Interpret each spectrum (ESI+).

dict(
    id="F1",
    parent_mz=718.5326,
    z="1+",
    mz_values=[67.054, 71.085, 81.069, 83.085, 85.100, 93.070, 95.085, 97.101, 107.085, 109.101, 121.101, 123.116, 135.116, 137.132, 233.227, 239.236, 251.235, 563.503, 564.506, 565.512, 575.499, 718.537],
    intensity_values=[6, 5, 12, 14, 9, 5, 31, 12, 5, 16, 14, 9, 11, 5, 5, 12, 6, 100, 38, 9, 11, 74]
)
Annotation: The ion is C39H77NO8P+. Class: Glycerophospholipids. Estimated probability 0.99. RT 19.3 min.
Assigned peaks: m/z 67.054 C5H7+ | m/z 71.085 C5H11+ | m/z 81.069 C6H9+ | m/z 83.085 C6H11+ | m/z 85.100 C6H13+ | m/z 93.070 C7H9+ | m/z 95.085 C7H11+ | m/z 97.101 C7H13+ | m/z 107.085 C8H11+ | m/z 109.101 C8H13+ | m/z 121.101 C9H13+ | m/z 123.116 C9H15+ | m/z 135.116 C10H15+ | m/z 137.132 C10H17+ | m/z 233.227 C17H29+ | m/z 239.236 C16H31O+ | m/z 251.235 C17H31O+ | m/z 563.503 C36H67O4+ | m/z 575.499 C37H67O4+ | m/z 718.537 precursor

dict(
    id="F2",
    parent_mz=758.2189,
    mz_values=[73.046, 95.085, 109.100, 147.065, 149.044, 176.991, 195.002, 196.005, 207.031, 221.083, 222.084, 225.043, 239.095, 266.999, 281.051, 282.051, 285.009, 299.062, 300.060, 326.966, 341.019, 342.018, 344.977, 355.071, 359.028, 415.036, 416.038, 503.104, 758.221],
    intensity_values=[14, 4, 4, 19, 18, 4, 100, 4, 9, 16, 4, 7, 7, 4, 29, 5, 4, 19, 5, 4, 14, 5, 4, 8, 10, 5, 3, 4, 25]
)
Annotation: Unassigned. RT 19.8 min.

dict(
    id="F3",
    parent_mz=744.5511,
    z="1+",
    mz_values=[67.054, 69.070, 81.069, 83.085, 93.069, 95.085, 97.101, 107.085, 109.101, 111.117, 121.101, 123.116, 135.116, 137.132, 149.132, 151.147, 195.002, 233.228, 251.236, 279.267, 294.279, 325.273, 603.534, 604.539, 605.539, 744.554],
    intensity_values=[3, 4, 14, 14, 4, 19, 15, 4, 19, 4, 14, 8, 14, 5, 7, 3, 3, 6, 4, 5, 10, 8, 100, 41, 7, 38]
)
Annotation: PE 36:2, C41H78NO8P, [M+H]+; phosphatidylethanolamine by its class-specific fragments. RT 19.9 min.
Assigned peaks: m/z 81.069 C6H9+ | m/z 83.085 C6H11+ | m/z 93.069 C7H9+ | m/z 95.085 C7H11+ | m/z 97.101 C7H13+ | m/z 109.101 C8H13+ | m/z 111.117 C8H15+ | m/z 121.101 C9H13+ | m/z 123.116 C9H15+ | m/z 135.116 C10H15+ | m/z 137.132 C10H17+ | m/z 149.132 C11H17+ | m/z 251.236 C17H31O+ | m/z 279.267 C19H35O+ | m/z 294.279 C19H36NO+ | m/z 325.273 C20H37O3+ | m/z 603.534 C39H71O4+ | m/z 744.554 precursor

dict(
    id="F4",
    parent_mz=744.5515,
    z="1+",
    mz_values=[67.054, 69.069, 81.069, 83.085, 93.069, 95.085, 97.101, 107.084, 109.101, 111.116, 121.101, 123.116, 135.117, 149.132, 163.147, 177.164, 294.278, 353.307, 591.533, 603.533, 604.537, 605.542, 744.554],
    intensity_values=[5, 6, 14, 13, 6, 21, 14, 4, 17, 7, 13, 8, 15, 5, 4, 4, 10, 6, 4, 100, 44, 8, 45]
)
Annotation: phosphatidylethanolamine; PE 36:2; C41H78NO8P; [M+H]+. RT 20.0 min.
Assigned peaks: m/z 67.054 C5H7+ | m/z 69.069 C5H9+ | m/z 81.069 C6H9+ | m/z 83.085 C6H11+ | m/z 93.069 C7H9+ | m/z 95.085 C7H11+ | m/z 97.101 C7H13+ | m/z 107.084 C8H11+ | m/z 109.101 C8H13+ | m/z 111.116 C8H15+ | m/z 121.101 C9H13+ | m/z 123.116 C9H15+ | m/z 135.117 C10H15+ | m/z 149.132 C11H17+ | m/z 163.147 C12H19+ | m/z 177.164 C13H21+ | m/z 294.278 C19H36NO+ | m/z 603.533 C39H71O4+ | m/z 744.554 precursor

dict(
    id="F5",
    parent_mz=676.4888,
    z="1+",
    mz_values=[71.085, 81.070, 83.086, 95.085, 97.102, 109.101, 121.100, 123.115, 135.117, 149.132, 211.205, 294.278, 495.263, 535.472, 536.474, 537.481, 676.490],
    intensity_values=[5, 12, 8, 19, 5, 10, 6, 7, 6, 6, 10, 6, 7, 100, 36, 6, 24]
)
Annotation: PE 31:1, C36H70NO8P, [M+H]+; phosphatidylethanolamine by its class-specific fragments. Sum composition; the individual chains are not resolved. RT 22.6 min.
Assigned peaks: m/z 71.085 C5H11+ | m/z 81.070 C6H9+ | m/z 83.086 C6H11+ | m/z 95.085 C7H11+ | m/z 97.102 C7H13+ | m/z 109.101 C8H13+ | m/z 121.100 C9H13+ | m/z 123.115 C9H15+ | m/z 135.117 C10H15+ | m/z 149.132 C11H17+ | m/z 211.205 C14H27O+ | m/z 294.278 C19H36NO+ | m/z 535.472 C34H63O4+ | m/z 676.490 precursor

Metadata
Organism: Burkholderia
MS platform: impact
Time: 48 h
Medium: LB
Strain: Burkholderia cenocepacia C5424
Extract: ethyl acetate
Data set: Burkholderia trimethoprim LB
Accession: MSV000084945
